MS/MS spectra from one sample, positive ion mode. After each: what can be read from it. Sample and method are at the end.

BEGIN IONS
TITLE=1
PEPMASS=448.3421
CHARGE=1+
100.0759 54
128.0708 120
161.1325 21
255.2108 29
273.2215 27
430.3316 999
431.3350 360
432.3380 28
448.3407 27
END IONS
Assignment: The ion is C27H46NO4+. Class: Steroids and steroid derivatives. (p = 1.00). Retention 199 s.
Annotated peaks: 100.0759 C5H10NO+; 128.0708 C6H10NO2+; 430.3316 C27H44NO3+ (loss of H2O); 448.3407 C27H46NO4+ precursor

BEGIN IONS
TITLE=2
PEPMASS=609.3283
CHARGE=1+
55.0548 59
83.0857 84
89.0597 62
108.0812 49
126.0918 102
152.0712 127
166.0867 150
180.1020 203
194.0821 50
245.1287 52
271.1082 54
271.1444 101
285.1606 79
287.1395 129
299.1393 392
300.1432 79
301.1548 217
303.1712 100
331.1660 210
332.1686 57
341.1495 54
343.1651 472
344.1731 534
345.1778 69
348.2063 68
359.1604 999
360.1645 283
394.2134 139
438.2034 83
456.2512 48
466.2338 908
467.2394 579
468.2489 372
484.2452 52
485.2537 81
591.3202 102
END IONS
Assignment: C33H45N4O7+; most likely C33H44N4O7 as [M+H]+. No structure assigned. (p = 0.94). Retention 193 s.
Annotated peaks: 55.0548 C4H7+; 83.0857 C6H11+; 108.0812 C7H10N+; 126.0918 C7H12NO+; 152.0712 C8H10NO2+; 166.0867 C9H12NO2+; 180.1020 C10H14NO2+; 194.0821 C10H12NO3+; 245.1287 C14H17N2O2+; 271.1082 C15H15N2O3+; 271.1444 C16H19N2O2+; 285.1606 C17H21N2O2+; 287.1395 C16H19N2O3+; 299.1393 C17H19N2O3+; 301.1548 C17H21N2O3+; 303.1712 C17H23N2O3+; 331.1660 C18H23N2O4+; 341.1495 C19H21N2O4+; 343.1651 C19H23N2O4+; 344.1731 C19H24N2O4+•; 348.2063 C22H26N3O+; 359.1604 C19H23N2O5+; 394.2134 C23H28N3O3+; 438.2034 C24H28N3O5+ (loss of C9H17NO2); 466.2338 C26H32N3O5+ (loss of C7H13NO2); 468.2489 C26H34N3O5+ (loss of C7H11NO2); 484.2452 C26H34N3O6+ (loss of C7H11NO); 485.2537 C28H37O7+ (loss of C5H8N4); 591.3202 C33H43N4O6+ (loss of H2O)

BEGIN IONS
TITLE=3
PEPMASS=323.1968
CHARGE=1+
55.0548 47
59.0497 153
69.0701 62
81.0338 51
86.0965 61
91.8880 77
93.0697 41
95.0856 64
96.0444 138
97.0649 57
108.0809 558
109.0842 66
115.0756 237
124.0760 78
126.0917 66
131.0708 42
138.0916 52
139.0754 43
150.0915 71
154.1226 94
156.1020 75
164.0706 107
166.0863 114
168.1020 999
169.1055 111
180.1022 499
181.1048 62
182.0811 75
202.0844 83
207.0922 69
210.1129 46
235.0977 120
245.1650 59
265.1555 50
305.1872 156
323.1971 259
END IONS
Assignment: Ion formula probably C17H27N2O4+. (p = 0.64). Retention 192 s.
Annotated peaks: 55.0548 C4H7+; 59.0497 C3H7O+; 69.0701 C5H9+; 81.0338 C5H5O+; 86.0965 C5H12N+; 93.0697 C7H9+; 95.0856 C7H11+; 96.0444 C5H6NO+; 97.0649 C6H9O+; 108.0809 C7H10N+; 115.0756 C6H11O2+; 124.0760 C7H10NO+ (loss of C10H17NO3); 126.0917 C7H12NO+ (loss of C10H15NO3); 131.0708 C6H11O3+ (loss of C11H16N2O); 138.0916 C8H12NO+ (loss of C9H15NO3); 139.0754 C8H11O2+ (loss of C9H16N2O2); 150.0915 C9H12NO+ (loss of C8H15NO3); 154.1226 C9H16NO+ (loss of C8H11NO3); 156.1020 C8H14NO2+ (loss of C9H13NO2); 164.0706 C9H10NO2+ (loss of C8H17NO2); 166.0863 C9H12NO2+ (loss of C8H15NO2); 168.1020 C9H14NO2+ (loss of C8H13NO2); 180.1022 C10H14NO2+ (loss of C7H13NO2); 182.0811 C9H12NO3+ (loss of C8H15NO); 207.0922 C14H11N2+ (loss of C3H16O4); 210.1129 C11H16NO3+ (loss of C6H11NO); 235.0977 C13H15O4+ (loss of C4H12N2); 245.1650 C15H21N2O+ (loss of C2H6O3); 265.1555 C14H21N2O3+ (loss of C3H6O); 305.1872 C17H25N2O3+ (loss of H2O); 323.1971 C17H27N2O4+ precursor

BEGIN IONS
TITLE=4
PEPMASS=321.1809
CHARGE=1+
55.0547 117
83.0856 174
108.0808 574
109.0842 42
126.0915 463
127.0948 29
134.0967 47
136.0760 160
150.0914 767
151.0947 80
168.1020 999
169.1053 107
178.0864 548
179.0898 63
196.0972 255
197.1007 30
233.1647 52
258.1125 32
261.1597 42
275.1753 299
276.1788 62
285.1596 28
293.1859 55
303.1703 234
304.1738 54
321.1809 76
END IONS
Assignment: C17H25N2O4+; most likely C17H24N2O4 as [M+H]+. No structure assigned. (p = 0.92). Retention 198 s.
Annotated peaks: 55.0547 C4H7+; 83.0856 C6H11+; 108.0808 C7H10N+; 126.0915 C7H12NO+ (loss of C10H13NO3); 134.0967 C9H12N+ (loss of C8H13NO4); 136.0760 C8H10NO+ (loss of C9H15NO3); 150.0914 C9H12NO+ (loss of C8H13NO3); 168.1020 C9H14NO2+ (loss of C8H11NO2); 178.0864 C10H12NO2+ (loss of C7H13NO2); 196.0972 C10H14NO3+ (loss of C7H11NO); 233.1647 C14H21N2O+ (loss of C3H4O3); 261.1597 C15H21N2O2+ (loss of C2H4O2); 275.1753 C16H23N2O2+ (loss of CH2O2); 293.1859 C16H25N2O3+ (loss of CO); 303.1703 C17H23N2O3+ (loss of H2O); 321.1809 C17H25N2O4+ precursor

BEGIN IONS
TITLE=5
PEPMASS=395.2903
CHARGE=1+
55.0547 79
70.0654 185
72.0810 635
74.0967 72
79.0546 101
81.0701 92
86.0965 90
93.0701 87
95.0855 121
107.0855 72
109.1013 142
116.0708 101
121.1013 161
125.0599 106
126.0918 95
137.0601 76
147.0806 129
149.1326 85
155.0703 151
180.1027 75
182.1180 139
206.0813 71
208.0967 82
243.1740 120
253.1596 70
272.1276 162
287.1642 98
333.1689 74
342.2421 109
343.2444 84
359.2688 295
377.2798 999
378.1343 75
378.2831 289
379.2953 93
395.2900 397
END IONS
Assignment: The ion is C22H39N2O4+. (p = 0.97). Retention 185 s.
Annotated peaks: 55.0547 C4H7+; 70.0654 C4H8N+; 72.0810 C4H10N+; 74.0967 C4H12N+; 79.0546 C6H7+; 81.0701 C6H9+; 86.0965 C5H12N+; 93.0701 C7H9+; 95.0855 C7H11+; 107.0855 C8H11+; 109.1013 C8H13+; 116.0708 C5H10NO2+; 121.1013 C9H13+; 125.0599 C7H9O2+; 126.0918 C7H12NO+; 137.0601 C8H9O2+; 147.0806 C10H11O+; 149.1326 C11H17+; 155.0703 C8H11O3+; 180.1027 C10H14NO2+; 182.1180 C10H16NO2+; 206.0813 C11H12NO3+ (loss of C11H27NO); 208.0967 C11H14NO3+ (loss of C11H25NO); 342.2421 C22H32NO2+ (loss of 2 H2O + NH3); 359.2688 C22H35N2O2+ (loss of 2 H2O); 377.2798 C22H37N2O3+ (loss of H2O); 395.2900 C22H39N2O4+ precursor

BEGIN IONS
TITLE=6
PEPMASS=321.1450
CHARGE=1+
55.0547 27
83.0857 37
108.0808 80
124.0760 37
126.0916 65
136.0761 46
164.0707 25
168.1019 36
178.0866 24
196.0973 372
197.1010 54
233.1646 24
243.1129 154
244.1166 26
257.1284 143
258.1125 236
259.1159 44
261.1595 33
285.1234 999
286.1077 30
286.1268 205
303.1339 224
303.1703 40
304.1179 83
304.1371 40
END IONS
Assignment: Ion formula probably C16H21N2O5+. (p = 0.81). Retention 178 s.
Annotated peaks: 108.0808 C7H10N+; 126.0916 C7H12NO+ (loss of C9H9NO4); 136.0761 C8H10NO+ (loss of C8H11NO4); 196.0973 C10H14NO3+ (loss of C6H7NO2); 243.1129 C14H15N2O2+ (loss of C2H6O3); 257.1284 C15H17N2O2+ (loss of CH2O2 + H2O); 258.1125 C15H16NO3+ (loss of CH5NO2); 285.1234 C16H17N2O3+ (loss of 2 H2O); 303.1339 C16H19N2O4+ (loss of H2O); 304.1179 C16H18NO5+ (loss of NH3)

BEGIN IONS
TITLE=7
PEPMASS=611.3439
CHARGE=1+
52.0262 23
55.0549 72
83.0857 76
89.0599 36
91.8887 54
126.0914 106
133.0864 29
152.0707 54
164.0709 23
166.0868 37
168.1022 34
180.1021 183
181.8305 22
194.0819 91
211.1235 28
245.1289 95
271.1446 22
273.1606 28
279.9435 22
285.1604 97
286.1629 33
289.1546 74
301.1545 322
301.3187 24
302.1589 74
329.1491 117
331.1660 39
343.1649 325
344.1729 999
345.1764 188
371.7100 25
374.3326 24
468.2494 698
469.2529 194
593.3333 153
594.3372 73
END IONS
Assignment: C33H47N4O7+; most likely C33H46N4O7 as [M+H]+. No structure assigned. (p = 0.96). Retention 195 s.
Annotated peaks: 55.0549 C4H7+; 83.0857 C6H11+; 126.0914 C7H12NO+; 152.0707 C8H10NO2+; 180.1021 C10H14NO2+; 194.0819 C10H12NO3+; 245.1289 C14H17N2O2+; 285.1604 C17H21N2O2+; 289.1546 C16H21N2O3+; 301.1545 C17H21N2O3+; 329.1491 C18H21N2O4+; 343.1649 C19H23N2O4+; 344.1729 C19H24N2O4+•; 468.2494 C26H34N3O5+ (loss of C7H13NO2); 593.3333 C33H45N4O6+ (loss of H2O)

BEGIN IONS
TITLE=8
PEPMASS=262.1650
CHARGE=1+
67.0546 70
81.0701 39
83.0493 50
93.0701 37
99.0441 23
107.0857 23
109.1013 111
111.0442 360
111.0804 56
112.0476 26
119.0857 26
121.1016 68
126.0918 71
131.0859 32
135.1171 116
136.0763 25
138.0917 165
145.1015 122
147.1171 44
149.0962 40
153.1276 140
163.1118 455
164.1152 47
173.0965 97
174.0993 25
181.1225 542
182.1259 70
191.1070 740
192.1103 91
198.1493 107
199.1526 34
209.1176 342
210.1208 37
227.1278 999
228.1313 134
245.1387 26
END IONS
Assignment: The ion is C12H24NO5+. (p = 1.00). Retention 194 s.
Annotated peaks: 67.0546 C5H7+ (loss of C7H17NO5); 83.0493 C5H7O+ (loss of C7H17NO4); 109.1013 C8H13+ (loss of C4H11NO5); 111.0442 C6H7O2+ (loss of C6H17NO3); 111.0804 C7H11O+ (loss of C5H13NO4); 121.1016 C9H13+ (loss of C3H11NO5); 135.1171 C10H15+ (loss of C2H9NO5); 145.1015 C11H13+ (loss of CH11NO5); 147.1171 C11H15+ (loss of CH9NO5); 149.0962 C10H13O+ (loss of C2H11NO4); 153.1276 C10H17O+ (loss of C2H7NO4); 163.1118 C11H15O+ (loss of CH9NO4); 173.0965 C12H13O+ (loss of H11NO4); 181.1225 C11H17O2+ (loss of CH7NO3); 191.1070 C12H15O2+ (loss of H9NO3); 198.1493 C11H20NO2+ (loss of CH2O2 + H2O); 209.1176 C12H17O3+ (loss of 2 H2O + NH3); 227.1278 C12H19O4+ (loss of H2O + NH3)

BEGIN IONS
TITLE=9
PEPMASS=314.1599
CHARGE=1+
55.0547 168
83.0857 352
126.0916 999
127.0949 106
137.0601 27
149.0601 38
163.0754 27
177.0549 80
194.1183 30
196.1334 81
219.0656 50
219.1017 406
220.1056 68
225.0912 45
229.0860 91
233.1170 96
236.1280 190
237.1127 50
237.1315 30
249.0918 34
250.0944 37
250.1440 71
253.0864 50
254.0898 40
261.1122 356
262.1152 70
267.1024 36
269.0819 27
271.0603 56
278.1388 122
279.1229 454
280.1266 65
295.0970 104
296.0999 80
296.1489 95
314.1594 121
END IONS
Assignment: Ion formula probably C15H24NO6+. (p = 0.84). Retention 188 s.
Annotated peaks: 55.0547 C4H7+; 83.0857 C6H11+; 126.0916 C7H12NO+ (loss of C8H12O5); 196.1334 C11H18NO2+ (loss of C4H6O4); 219.0656 C12H11O4+ (loss of C3H13NO2); 219.1017 C13H15O3+ (loss of C2H9NO3); 225.0912 C15H13O2+ (loss of H11NO4); 229.0860 C14H13O3+ (loss of CH11NO3); 233.1170 C14H17O3+ (loss of CH7NO3); 236.1280 C13H18NO3+ (loss of C2H6O3); 237.1127 C13H17O4+ (loss of C2H7NO2); 250.1440 C14H20NO3+ (loss of CH2O2 + H2O); 261.1122 C15H17O4+ (loss of 2 H2O + NH3); 278.1388 C15H20NO4+ (loss of 2 H2O); 279.1229 C15H19O5+ (loss of H2O + NH3); 296.1489 C15H22NO5+ (loss of H2O); 314.1594 C15H24NO6+ precursor

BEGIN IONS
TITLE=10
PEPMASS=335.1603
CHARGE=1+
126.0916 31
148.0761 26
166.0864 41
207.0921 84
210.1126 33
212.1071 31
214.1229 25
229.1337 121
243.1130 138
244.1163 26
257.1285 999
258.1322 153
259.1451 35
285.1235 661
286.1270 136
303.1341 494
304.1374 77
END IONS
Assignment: C17H23N2O5+; most likely C17H22N2O5 as [M+H]+. No structure assigned. (p = 0.99). Retention 196 s.
Annotated peaks: 166.0864 C9H12NO2+ (loss of C8H11NO3); 207.0921 C14H11N2+ (loss of C3H12O5); 229.1337 C14H17N2O+ (loss of C3H6O4); 243.1130 C14H15N2O2+ (loss of C3H8O3); 257.1285 C15H17N2O2+ (loss of C2H6O3); 285.1235 C16H17N2O3+ (loss of CH6O2); 303.1341 C16H19N2O4+ (loss of CH4O)

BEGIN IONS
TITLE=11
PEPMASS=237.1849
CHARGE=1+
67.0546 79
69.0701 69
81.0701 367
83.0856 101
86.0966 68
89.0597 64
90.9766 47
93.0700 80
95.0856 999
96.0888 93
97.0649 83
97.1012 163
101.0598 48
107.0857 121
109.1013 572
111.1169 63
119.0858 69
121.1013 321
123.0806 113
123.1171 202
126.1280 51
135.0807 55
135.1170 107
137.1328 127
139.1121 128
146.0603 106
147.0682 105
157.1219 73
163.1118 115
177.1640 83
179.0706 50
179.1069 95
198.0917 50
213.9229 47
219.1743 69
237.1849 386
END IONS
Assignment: C15H25O2+; most likely C15H24O2 as [M+H]+. No structure assigned. (p = 0.85). Retention 192 s.
Annotated peaks: 67.0546 C5H7+ (loss of C10H18O2); 69.0701 C5H9+ (loss of C10H16O2); 81.0701 C6H9+ (loss of C9H16O2); 83.0856 C6H11+ (loss of C9H14O2); 93.0700 C7H9+ (loss of C8H16O2); 95.0856 C7H11+ (loss of C8H14O2); 97.0649 C6H9O+ (loss of C9H16O); 97.1012 C7H13+ (loss of C8H12O2); 101.0598 C5H9O2+ (loss of C10H16); 107.0857 C8H11+ (loss of C7H14O2); 109.1013 C8H13+ (loss of C7H12O2); 111.1169 C8H15+ (loss of C7H10O2); 119.0858 C9H11+ (loss of C6H14O2); 121.1013 C9H13+ (loss of C6H12O2); 123.0806 C8H11O+ (loss of C7H14O); 123.1171 C9H15+ (loss of C6H10O2); 135.0807 C9H11O+ (loss of C6H14O); 135.1170 C10H15+ (loss of C5H10O2); 137.1328 C10H17+ (loss of C5H8O2); 139.1121 C9H15O+ (loss of C6H10O); 157.1219 C9H17O2+ (loss of C6H8); 163.1118 C11H15O+ (loss of C4H10O); 177.1640 C13H21+ (loss of C2H4O2); 179.1069 C11H15O2+ (loss of C4H10); 219.1743 C15H23O+ (loss of H2O); 237.1849 C15H25O2+ precursor

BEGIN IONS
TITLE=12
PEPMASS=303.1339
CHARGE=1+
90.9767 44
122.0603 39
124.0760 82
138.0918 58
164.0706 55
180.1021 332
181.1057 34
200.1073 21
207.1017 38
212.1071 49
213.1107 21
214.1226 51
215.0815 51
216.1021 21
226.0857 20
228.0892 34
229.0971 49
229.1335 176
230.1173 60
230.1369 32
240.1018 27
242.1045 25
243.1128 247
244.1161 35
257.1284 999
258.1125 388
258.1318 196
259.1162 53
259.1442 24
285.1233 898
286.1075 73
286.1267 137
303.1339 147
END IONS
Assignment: The ion is C16H19N2O4+. (p = 1.00). Retention 196 s.
Annotated peaks: 124.0760 C7H10NO+ (loss of C9H9NO3); 138.0918 C8H12NO+ (loss of C8H7NO3); 164.0706 C9H10NO2+ (loss of C7H9NO2); 180.1021 C10H14NO2+ (loss of C6H5NO2); 212.1071 C14H14NO+ (loss of C2H5NO3); 214.1226 C14H16NO+ (loss of C2H3NO3); 215.0815 C12H11N2O2+ (loss of C4H8O2); 229.0971 C13H13N2O2+ (loss of C3H6O2); 229.1335 C14H17N2O+ (loss of C2H2O3); 230.1173 C14H16NO2+ (loss of C2H3NO2); 243.1128 C14H15N2O2+ (loss of C2H4O2); 257.1284 C15H17N2O2+ (loss of CH2O2); 258.1125 C15H16NO3+ (loss of CH3NO); 285.1233 C16H17N2O3+ (loss of H2O); 286.1075 C16H16NO4+ (loss of NH3); 303.1339 C16H19N2O4+ precursor

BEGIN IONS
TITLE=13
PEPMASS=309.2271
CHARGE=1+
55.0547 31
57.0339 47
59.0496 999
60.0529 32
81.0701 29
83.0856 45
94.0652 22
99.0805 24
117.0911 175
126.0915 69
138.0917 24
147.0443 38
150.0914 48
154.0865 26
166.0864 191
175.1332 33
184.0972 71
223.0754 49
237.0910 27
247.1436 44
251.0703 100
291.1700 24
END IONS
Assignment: C15H33O6+; most likely C15H32O6 as [M+H]+. No structure assigned. (p = 0.96). Retention 187 s.
Ranked candidates for C15H32O6 [M+H]+: 0.30 PPG (5), CC(O)COC(C)COC(C)COC(C)COC(C)CO; 0.05 CC(O)COCC(C)OC(C)COCC(C)OC(C)CO; 0.05 2-[2,3-bis(1-hydroxypropan-2-yloxy)hexoxy]propan-1-ol, CCCC(OC(C)CO)C(COC(C)CO)OC(C)CO; 0.03 CC(O)COC(C)COCC(C)OCC(C)OCC(C)O; 0.57 none of these
Annotated peaks: 57.0339 C3H5O+; 59.0496 C3H7O+; 83.0856 C6H11+; 117.0911 C6H13O2+ (loss of C9H20O4)

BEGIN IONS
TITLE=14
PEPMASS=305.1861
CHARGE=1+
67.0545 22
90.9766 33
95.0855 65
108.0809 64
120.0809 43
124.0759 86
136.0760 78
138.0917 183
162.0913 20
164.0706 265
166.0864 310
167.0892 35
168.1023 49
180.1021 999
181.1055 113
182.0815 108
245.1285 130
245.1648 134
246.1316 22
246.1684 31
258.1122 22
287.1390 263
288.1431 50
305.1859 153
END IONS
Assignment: The ion is C17H25N2O3+. (p = 0.98). Retention 187 s.
Annotated peaks: 95.0855 C7H11+; 108.0809 C7H10N+ (loss of C10H15NO3); 120.0809 C8H10N+ (loss of C9H15NO3); 124.0759 C7H10NO+ (loss of C10H15NO2); 136.0760 C8H10NO+ (loss of C9H15NO2); 138.0917 C8H12NO+ (loss of C9H13NO2); 164.0706 C9H10NO2+ (loss of C8H15NO); 166.0864 C9H12NO2+ (loss of C8H13NO); 168.1023 C9H14NO2+ (loss of C8H11NO); 180.1021 C10H14NO2+ (loss of C7H11NO); 182.0815 C9H12NO3+ (loss of C8H13N); 245.1285 C14H17N2O2+ (loss of C3H8O); 245.1648 C15H21N2O+ (loss of C2H4O2); 305.1859 C17H25N2O3+ precursor

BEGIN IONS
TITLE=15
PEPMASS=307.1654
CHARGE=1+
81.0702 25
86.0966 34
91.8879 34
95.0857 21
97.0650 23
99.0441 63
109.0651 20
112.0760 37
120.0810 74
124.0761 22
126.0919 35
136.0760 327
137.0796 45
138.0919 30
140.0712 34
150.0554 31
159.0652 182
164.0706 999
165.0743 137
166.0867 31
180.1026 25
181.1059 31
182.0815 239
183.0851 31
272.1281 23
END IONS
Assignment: Ion formula probably C16H23N2O4+. Another ion of the same compound would help confirm this. (p = 0.78). Retention 198 s.
Annotated peaks: 99.0441 C5H7O2+; 120.0810 C8H10N+ (loss of C8H13NO4); 136.0760 C8H10NO+ (loss of C8H13NO3); 159.0652 C7H11O4+ (loss of C9H12N2); 164.0706 C9H10NO2+ (loss of C7H13NO2); 182.0815 C9H12NO3+ (loss of C7H11NO)

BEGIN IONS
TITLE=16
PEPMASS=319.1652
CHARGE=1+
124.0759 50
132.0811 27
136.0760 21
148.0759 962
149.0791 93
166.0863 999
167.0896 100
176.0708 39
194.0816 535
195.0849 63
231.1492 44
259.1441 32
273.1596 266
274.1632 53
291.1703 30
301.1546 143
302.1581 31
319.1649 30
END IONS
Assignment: The ion is C17H23N2O4+. (p = 1.00). Retention 191 s.
Annotated peaks: 124.0759 C7H10NO+ (loss of C10H13NO3); 148.0759 C9H10NO+ (loss of C8H13NO3); 166.0863 C9H12NO2+ (loss of C8H11NO2); 194.0816 C10H12NO3+ (loss of C7H11NO); 231.1492 C14H19N2O+ (loss of C3H4O3); 273.1596 C16H21N2O2+ (loss of CH2O2); 301.1546 C17H21N2O3+ (loss of H2O); 319.1649 C17H23N2O4+ precursor

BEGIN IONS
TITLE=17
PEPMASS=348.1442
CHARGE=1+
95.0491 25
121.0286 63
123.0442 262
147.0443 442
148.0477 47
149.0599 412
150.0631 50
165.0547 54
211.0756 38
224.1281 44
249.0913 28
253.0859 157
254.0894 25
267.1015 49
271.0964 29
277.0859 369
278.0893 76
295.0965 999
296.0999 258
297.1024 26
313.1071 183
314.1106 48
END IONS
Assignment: C18H22NO6+; most likely C18H18O6 as [M+NH4]+. No structure assigned. (p = 0.99). Retention 180 s.
Ranked candidates for C18H18O6 [M+NH4]+: 0.12 O=C(O)CC(c1cccc(O)c1)C(CC(=O)O)c1cccc(O)c1 (in silico); 0.04 O=C(O)CCc1ccc(Oc2cc(CCC(=O)O)ccc2O)cc1; 0.84 none of these
Annotated peaks: 121.0286 C7H5O2+; 123.0442 C7H7O2+; 147.0443 C9H7O2+; 149.0599 C9H9O2+ (loss of C9H13NO4); 165.0547 C9H9O3+ (loss of C9H13NO3); 224.1281 C12H18NO3+ (loss of C6H4O3); 253.0859 C16H13O3+ (loss of C2H9NO3); 267.1015 C17H15O3+ (loss of CH7NO3); 277.0859 C18H13O3+ (loss of H9NO3); 295.0965 C18H15O4+ (loss of 2 H2O + NH3); 313.1071 C18H17O5+ (loss of H2O + NH3)

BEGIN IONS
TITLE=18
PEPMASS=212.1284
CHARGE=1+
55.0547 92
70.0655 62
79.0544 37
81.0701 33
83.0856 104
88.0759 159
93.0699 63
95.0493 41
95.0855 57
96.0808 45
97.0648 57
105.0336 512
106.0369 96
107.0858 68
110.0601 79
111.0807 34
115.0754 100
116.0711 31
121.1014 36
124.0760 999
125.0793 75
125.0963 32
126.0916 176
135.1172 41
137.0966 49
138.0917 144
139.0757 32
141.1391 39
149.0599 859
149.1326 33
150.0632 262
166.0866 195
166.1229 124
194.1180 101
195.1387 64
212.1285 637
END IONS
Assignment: The ion is C11H18NO3+. (p = 1.00). Retention 195 s.
Annotated peaks: 55.0547 C4H7+ (loss of C7H11NO3); 70.0655 C4H8N+ (loss of C7H10O3); 83.0856 C6H11+ (loss of C5H7NO3); 88.0759 C4H10NO+ (loss of C7H8O2); 93.0699 C7H9+ (loss of C4H9NO3); 95.0493 C6H7O+ (loss of C5H11NO2); 95.0855 C7H11+ (loss of C4H7NO3); 96.0808 C6H10N+ (loss of C5H8O3); 97.0648 C6H9O+ (loss of C5H9NO2); 105.0336 C7H5O+ (loss of C4H13NO2); 107.0858 C8H11+ (loss of C3H7NO3); 110.0601 C6H8NO+ (loss of C5H10O2); 115.0754 C6H11O2+ (loss of C5H7NO); 124.0760 C7H10NO+ (loss of C4H8O2); 126.0916 C7H12NO+ (loss of C4H6O2); 135.1172 C10H15+ (loss of CH3NO3); 137.0966 C9H13O+ (loss of C2H5NO2); 138.0917 C8H12NO+ (loss of C3H6O2); 149.0599 C9H9O2+ (loss of C2H9NO); 166.0866 C9H12NO2+ (loss of C2H6O); 166.1229 C10H16NO+ (loss of CH2O2); 194.1180 C11H16NO2+ (loss of H2O); 212.1285 C11H18NO3+ precursor
